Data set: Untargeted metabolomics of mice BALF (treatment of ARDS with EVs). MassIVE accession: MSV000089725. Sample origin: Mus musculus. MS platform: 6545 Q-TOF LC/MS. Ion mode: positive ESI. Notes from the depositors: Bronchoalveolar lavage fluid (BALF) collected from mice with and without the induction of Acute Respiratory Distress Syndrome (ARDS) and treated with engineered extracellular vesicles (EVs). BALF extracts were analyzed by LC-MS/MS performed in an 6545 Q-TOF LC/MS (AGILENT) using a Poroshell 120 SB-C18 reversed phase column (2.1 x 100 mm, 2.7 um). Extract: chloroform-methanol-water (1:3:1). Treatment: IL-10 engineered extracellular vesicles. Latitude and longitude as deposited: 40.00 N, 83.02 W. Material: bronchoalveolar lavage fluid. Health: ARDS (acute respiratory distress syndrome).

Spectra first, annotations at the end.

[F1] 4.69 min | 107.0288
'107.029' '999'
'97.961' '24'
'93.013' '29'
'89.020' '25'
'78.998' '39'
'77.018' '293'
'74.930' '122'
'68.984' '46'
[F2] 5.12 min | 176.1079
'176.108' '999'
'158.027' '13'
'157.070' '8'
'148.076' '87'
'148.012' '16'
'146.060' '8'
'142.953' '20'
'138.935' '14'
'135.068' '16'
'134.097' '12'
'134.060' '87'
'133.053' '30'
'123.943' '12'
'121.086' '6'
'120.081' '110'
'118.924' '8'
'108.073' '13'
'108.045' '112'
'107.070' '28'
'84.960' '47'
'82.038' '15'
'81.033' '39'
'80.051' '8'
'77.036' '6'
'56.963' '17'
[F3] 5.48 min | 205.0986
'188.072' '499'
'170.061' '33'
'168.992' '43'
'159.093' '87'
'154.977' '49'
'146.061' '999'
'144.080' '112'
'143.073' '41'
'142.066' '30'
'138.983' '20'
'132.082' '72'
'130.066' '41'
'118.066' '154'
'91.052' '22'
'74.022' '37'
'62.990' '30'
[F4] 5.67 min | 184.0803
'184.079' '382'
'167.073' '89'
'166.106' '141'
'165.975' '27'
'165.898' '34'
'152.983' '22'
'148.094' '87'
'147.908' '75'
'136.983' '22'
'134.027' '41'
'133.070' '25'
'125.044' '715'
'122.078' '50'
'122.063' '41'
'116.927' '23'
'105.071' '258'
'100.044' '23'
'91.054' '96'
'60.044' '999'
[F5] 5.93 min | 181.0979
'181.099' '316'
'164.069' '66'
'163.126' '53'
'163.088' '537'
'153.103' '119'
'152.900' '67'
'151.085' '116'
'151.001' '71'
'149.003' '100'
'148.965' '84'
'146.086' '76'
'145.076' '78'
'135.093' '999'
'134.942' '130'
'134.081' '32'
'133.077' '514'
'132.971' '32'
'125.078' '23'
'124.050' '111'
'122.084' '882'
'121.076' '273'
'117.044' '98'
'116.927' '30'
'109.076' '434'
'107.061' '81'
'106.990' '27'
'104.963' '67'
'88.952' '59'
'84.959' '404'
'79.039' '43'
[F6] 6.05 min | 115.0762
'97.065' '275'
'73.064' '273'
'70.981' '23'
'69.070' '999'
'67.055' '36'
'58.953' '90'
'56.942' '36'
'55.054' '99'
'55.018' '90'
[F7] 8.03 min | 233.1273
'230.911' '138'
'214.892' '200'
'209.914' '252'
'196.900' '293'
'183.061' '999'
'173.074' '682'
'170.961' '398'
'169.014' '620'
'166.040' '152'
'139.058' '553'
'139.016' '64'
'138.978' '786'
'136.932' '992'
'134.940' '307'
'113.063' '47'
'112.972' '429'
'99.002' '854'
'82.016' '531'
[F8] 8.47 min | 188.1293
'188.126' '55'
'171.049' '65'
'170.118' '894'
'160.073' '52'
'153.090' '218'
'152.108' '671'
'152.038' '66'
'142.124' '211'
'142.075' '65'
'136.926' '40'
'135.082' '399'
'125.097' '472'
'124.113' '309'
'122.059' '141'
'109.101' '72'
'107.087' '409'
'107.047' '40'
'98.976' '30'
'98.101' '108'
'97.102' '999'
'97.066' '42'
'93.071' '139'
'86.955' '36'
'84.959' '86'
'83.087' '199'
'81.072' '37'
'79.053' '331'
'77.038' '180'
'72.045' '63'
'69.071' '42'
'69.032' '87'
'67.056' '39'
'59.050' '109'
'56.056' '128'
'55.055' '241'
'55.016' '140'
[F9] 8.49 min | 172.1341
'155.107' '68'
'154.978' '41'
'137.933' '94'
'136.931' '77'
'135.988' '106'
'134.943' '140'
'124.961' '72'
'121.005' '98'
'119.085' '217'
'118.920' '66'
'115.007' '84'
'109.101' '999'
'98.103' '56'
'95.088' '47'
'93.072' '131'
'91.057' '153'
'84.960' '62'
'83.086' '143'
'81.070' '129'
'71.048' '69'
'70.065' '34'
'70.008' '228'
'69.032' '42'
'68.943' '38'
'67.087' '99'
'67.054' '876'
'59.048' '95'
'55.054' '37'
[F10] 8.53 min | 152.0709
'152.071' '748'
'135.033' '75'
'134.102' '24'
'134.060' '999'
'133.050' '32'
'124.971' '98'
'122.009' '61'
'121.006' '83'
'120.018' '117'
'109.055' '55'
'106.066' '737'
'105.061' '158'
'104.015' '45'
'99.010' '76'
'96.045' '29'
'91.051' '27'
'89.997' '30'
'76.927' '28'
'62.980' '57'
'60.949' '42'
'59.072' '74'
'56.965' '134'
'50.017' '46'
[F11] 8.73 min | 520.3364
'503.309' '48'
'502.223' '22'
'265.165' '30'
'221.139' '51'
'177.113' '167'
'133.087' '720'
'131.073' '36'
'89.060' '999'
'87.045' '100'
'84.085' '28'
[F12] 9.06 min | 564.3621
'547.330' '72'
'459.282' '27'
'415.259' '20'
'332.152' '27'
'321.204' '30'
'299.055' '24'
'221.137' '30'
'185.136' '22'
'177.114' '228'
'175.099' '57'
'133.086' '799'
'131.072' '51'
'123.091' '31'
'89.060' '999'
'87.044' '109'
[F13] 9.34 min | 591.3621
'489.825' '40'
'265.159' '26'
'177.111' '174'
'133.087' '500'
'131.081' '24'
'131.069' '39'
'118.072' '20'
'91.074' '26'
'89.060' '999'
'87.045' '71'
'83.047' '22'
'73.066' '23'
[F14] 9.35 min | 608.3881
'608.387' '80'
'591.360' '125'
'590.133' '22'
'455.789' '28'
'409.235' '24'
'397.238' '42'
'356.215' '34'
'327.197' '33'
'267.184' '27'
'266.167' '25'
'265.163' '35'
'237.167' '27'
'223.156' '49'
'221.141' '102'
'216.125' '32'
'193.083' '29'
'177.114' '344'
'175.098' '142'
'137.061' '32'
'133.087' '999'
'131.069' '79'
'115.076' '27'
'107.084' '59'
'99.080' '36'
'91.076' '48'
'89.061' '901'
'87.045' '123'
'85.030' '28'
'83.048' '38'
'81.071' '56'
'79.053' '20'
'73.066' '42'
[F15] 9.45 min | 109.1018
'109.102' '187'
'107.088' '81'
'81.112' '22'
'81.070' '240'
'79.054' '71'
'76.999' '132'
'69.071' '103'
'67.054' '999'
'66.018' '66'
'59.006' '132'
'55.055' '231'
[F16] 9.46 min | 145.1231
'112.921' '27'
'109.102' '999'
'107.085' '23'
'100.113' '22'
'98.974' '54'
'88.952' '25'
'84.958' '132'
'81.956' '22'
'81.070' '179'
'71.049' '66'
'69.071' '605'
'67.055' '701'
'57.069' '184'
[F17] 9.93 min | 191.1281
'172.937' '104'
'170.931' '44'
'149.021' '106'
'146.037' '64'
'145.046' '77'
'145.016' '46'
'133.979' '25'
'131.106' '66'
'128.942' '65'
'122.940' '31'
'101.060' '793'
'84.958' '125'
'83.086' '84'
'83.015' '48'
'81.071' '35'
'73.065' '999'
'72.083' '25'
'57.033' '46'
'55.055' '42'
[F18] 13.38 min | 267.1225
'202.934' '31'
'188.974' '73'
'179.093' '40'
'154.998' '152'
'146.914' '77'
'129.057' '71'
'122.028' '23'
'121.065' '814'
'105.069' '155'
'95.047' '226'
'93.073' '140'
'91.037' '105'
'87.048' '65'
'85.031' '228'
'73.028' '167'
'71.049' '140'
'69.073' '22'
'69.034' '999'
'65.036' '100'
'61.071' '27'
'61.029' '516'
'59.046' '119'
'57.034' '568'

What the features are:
F1 (107.0288): Unassigned.
F2 (176.1079): Ion C11H14NO+, likely [M+H]+ of C11H13NO; structure open. (p = 0.91).
Peak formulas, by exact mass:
- 80.051 C5H6N+ (C6H8O lost)
- 81.033 C5H5O+ (C6H9N lost)
- 108.045 C6H6NO+ (C5H8 lost)
- 120.081 C8H10N+ (C3H4O lost)
- 134.060 C8H8NO+ (C3H6 lost)
- 134.097 C9H12N+ (C2H2O lost)
- 146.060 C9H8NO+ (C2H6 lost)
- 148.076 C9H10NO+ (C2H4 lost)
- 176.108 precursor
F3 (205.0986): Level 2: Tryptophan | C11H12N2O2 | [M+H]+ | NC(Cc1c[nH]c2ccccc12)C(=O)O. Class: Organoheterocyclic compounds / Indoles and derivatives.
Peak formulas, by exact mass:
- 74.022 C2H4NO2+
- 91.052 C2H7N2O2+
- 118.066 C8H8N+ (piece *c1c[nH]c2ccccc12)
- 130.066 C9H8N+ indolylmethyl (quinolinium)
- 132.082 C9H10N+ (piece *Cc1c[nH]c2ccccc12)
- 142.066 C10H8N+ (CH5NO2 lost)
- 144.080 C10H10N+ (CH3NO2 lost)
- 146.061 C9H8NO+ (C2H5NO lost)
- 159.093 C10H11N2+ tryptophan immonium
- 170.061 C11H8NO+ (H2O + NH3 lost)
- 188.072 C11H10NO2+ (NH3 lost)
F4 (184.0803): Ion C9H14NOS+, likely [M+H]+ of C9H13NOS; structure open. (p = 0.92).
Peak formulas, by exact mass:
- 60.044 C2H6NO+
- 91.054 C7H7+ (C2H7NOS lost)
- 105.071 C8H9+ (CH5NOS lost)
- 184.079 precursor
Ranked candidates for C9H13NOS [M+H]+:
- Ulotaront, CNCC1OCCc2ccsc21, p=33%
- Cc1cc2c(s1)CC(CO)NC2, p=4%
- N-[2-(4H-thiopyran-2-yl)ethyl]acetamide, CC(=O)NCCC1=CCC=CS1, p=4%
- something else, p=59%
F5 (181.0979): The ion is C9H13N2O2+. (p = 0.98).
Peak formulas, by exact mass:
- 107.061 C6H7N2+ (C3H6O2 lost)
- 109.076 C6H9N2+ (C3H4O2 lost)
- 117.044 C7H5N2+ (C2H8O2 lost)
- 121.076 C7H9N2+ (C2H4O2 lost)
- 133.077 C8H9N2+ (CH4O2 lost)
- 135.093 C8H11N2+ (CH2O2 lost)
- 145.076 C9H9N2+ (2 H2O lost)
- 153.103 C8H13N2O+ (CO lost)
- 163.088 C9H11N2O+ (H2O lost)
- 181.099 precursor
F6 (115.0762): Ion C6H11O2+, likely [M+H]+ of C6H10O2; structure open. Class: Lactones.
Peak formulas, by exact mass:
- 55.018 C3H3O+ (C3H8O lost)
- 55.054 C4H7+ (C2H4O2 lost)
- 69.070 C5H9+ (CH2O2 lost)
- 73.064 C4H9O+ (C2H2O lost)
- 97.065 C6H9O+ (H2O lost)
Ranked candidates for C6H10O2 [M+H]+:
- Caprolactone, O=C1CCCCCO1, p=38%
- 5-Hexanolide, CC1CCCC(=O)O1, p=7%
- Gamma-Caprolactone, CCC1CCC(=O)O1, p=5%
- something else, p=50%
F7 (233.1273): Unknown.
F8 (188.1293): Ion C9H18NO3+, likely [M+H]+ of C9H17NO3; structure open. Class: Fatty Acyls.
Peak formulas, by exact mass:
- 55.055 C4H7+
- 59.050 C3H7O+
- 69.071 C5H9+
- 72.045 C3H6NO+
- 77.038 C6H5+
- 79.053 C6H7+
- 83.087 C6H11+
- 93.071 C7H9+ (C2H9NO3 lost)
- 97.066 C6H9O+ (C3H9NO2 lost)
- 97.102 C7H13+ (C2H5NO3 lost)
- 107.087 C8H11+ (CH7NO3 lost)
- 109.101 C8H13+ (CH5NO3 lost)
- 122.059 C7H8NO+ (C2H10O2 lost)
- 124.113 C8H14N+ (CH2O2 + H2O lost)
- 125.097 C8H13O+ (CH5NO2 lost)
- 135.082 C9H11O+ (2 H2O + NH3 lost)
- 142.124 C8H16NO+ (CH2O2 lost)
- 152.108 C9H14NO+ (2 H2O lost)
- 153.090 C9H13O2+ (H2O + NH3 lost)
- 170.118 C9H16NO2+ (H2O lost)
Ranked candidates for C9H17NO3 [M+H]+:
- 9-amino-9-oxononanoic acid, NC(=O)CCCCCCCC(=O)O, p=52%
- 8-amino-7-oxononanoic acid, CC(N)C(=O)CCCCCC(=O)O, p=7%
- 8-amino-2-methyl-8-oxooctanoic acid, CC(CCCCCC(N)=O)C(=O)O, p=5%
- something else, p=36%
F9 (172.1341): The ion is C9H18NO2+.
Peak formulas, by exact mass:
- 59.048 C3H7O+
- 67.054 C5H7+
- 69.032 C4H5O+
- 71.048 C4H7O+
- 81.070 C6H9+ (C3H9NO2 lost)
- 83.086 C6H11+ (C3H7NO2 lost)
- 109.101 C8H13+ (CH5NO2 lost)
- 119.085 C9H11+ (2 H2O + NH3 lost)
- 155.107 C9H15O2+ (NH3 lost)
F10 (152.0709): Ion C8H10NO2+, likely [M+H]+ of C8H9NO2; structure open. (p = 0.99).
Peak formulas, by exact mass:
- 106.066 C7H8N+ (CH2O2 lost)
- 134.060 C8H8NO+ (H2O lost)
- 152.071 precursor
Ranked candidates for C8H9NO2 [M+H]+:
- N-Methylanthranilic Acid, CNc1ccccc1C(=O)O, p=36%
- 2-Amino-3-methylbenzoic acid, Cc1cccc(C(=O)O)c1N, p=6%
- Microindolinone A, O=C1c2cc[nH]c2CCC1O, p=4%
- something else, p=54%
F11 (520.3364): C22H46O12, seen as [M+NH4]+. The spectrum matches undecaethylene glycol, OCCOCCOCCOCCOCCOCCOCCOCCOCCOCCOCCO (MSI level 2). (Organooxygen compounds).
Peak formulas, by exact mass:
- 87.045 C4H7O2+
- 89.060 C4H9O2+ (piece *CCOCCO)
- 133.087 C6H13O3+ (piece *CCOCCOCCO)
- 177.113 C8H17O4+ (piece *CCOCCOCCOCCO)
- 221.139 C10H21O5+ (piece *CCOCCOCCOCCOCCO)
- 503.309 C22H47O12+ (NH3 lost)
F12 (564.3621): Formula C24H50O13, ion [M+NH4]+. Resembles dodecaethylene glycol (OCCOCCOCCOCCOCCOCCOCCOCCOCCOCCOCCOCCO) but not peak for peak; possibly an isomer. Belongs to Organic oxygen compounds / Organooxygen compounds.
Peak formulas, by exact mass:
- 87.044 C4H7O2+
- 89.060 C4H9O2+
- 133.086 C6H13O3+
- 177.114 C8H17O4+
- 221.137 C10H21O5+
- 547.330 C24H51O13+ (NH3 lost)
F13 (591.3621): [M+H]+ of C26H54O14. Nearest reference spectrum HO-PEG13-OH, C(COCCOCCOCCO)OCCOCCOCCOCCOCCOCCOCCOCCOCCO; the fit is partial, so an isomer is as likely.
Peak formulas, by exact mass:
- 87.045 C4H7O2+
- 89.060 C4H9O2+
- 133.087 C6H13O3+
- 265.159 C19H21O+
F14 (608.3881): C26H54O14, seen as [M+NH4]+; assigned to HO-PEG13-OH, OCCOCCOCCOCCOCCOCCOCCOCCOCCOCCOCCOCCOCCO. Class: Organooxygen compounds.
Peak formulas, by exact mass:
- 73.066 C4H9O+
- 81.071 C6H9+
- 87.045 C4H7O2+
- 89.061 C4H9O2+ (piece *CCOCCO)
- 91.076 C4H11O2+ (piece *CCOCCO)
- 133.087 C6H13O3+ (piece *CCOCCOCCO)
- 175.098 C8H15O4+
- 177.114 C8H17O4+ (piece *CCOCCOCCOCCO)
- 221.141 C10H21O5+ (piece *CCOCCOCCOCCOCCO)
- 223.156 C10H23O5+ (piece *CCOCCOCCOCCOCCO)
- 591.360 C26H55O14+ (NH3 lost)
- 608.387 precursor
Ranked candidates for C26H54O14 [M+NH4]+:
- HO-PEG13-OH, OCCOCCOCCOCCOCCOCCOCCOCCOCCOCCOCCOCCOCCO, p=93%
- something else, p=7%
F15 (109.1018): The ion is C8H13+.
Peak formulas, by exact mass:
- 55.055 C4H7+ (C4H6 lost)
- 67.054 C5H7+ (C3H6 lost)
- 69.071 C5H9+ (C3H4 lost)
- 79.054 C6H7+ (C2H6 lost)
- 81.070 C6H9+ (C2H4 lost)
- 109.102 precursor
F16 (145.1231): Ion C8H17O2+, likely [M+H]+ of C8H16O2; structure open.
Peak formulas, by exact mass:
- 57.069 C4H9+ (C4H8O2 lost)
- 67.055 C5H7+ (C3H10O2 lost)
- 69.071 C5H9+ (C3H8O2 lost)
- 71.049 C4H7O+ (C4H10O lost)
- 81.070 C6H9+ (C2H8O2 lost)
- 109.102 C8H13+ (2 H2O lost)
F17 (191.1281): Ion C9H19O4+, likely [M+H]+ of C9H18O4; structure open.
Peak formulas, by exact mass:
- 55.055 C4H7+
- 57.033 C3H5O+
- 73.065 C4H9O+
- 83.086 C6H11+
- 101.060 C5H9O2+ (C4H10O2 lost)
- 131.106 C7H15O2+ (C2H4O2 lost)
Ranked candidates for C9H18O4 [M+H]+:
- 1-(1-methoxypropan-2-yloxy)propan-2-yl acetate, COCC(C)OCC(C)OC(C)=O, p=43%
- 2-(1-methoxypropan-2-yloxy)propyl acetate, COCC(C)OC(C)COC(C)=O, p=6%
- 2-(2-methoxypropoxy)propyl acetate, COC(C)COC(C)COC(C)=O, p=4%
- something else, p=47%
F18 (267.1225): The ion is C14H19O5+.
Peak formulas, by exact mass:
- 57.034 C3H5O+
- 61.029 C2H5O2+
- 69.034 C4H5O+
- 71.049 C4H7O+
- 73.028 C3H5O2+
- 105.069 C8H9+
- 121.065 C8H9O+
- 179.093 C7H15O5+ (C7H4 lost)
Ranked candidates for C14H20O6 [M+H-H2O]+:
- Cc1ccc(C2OC(CO)C(O)C(C(O)CO)O2)cc1, p=6%
- Cc1ccc(C2OCC(O)C(C(O)C(O)CO)O2)cc1, p=6%
- something else, p=88%
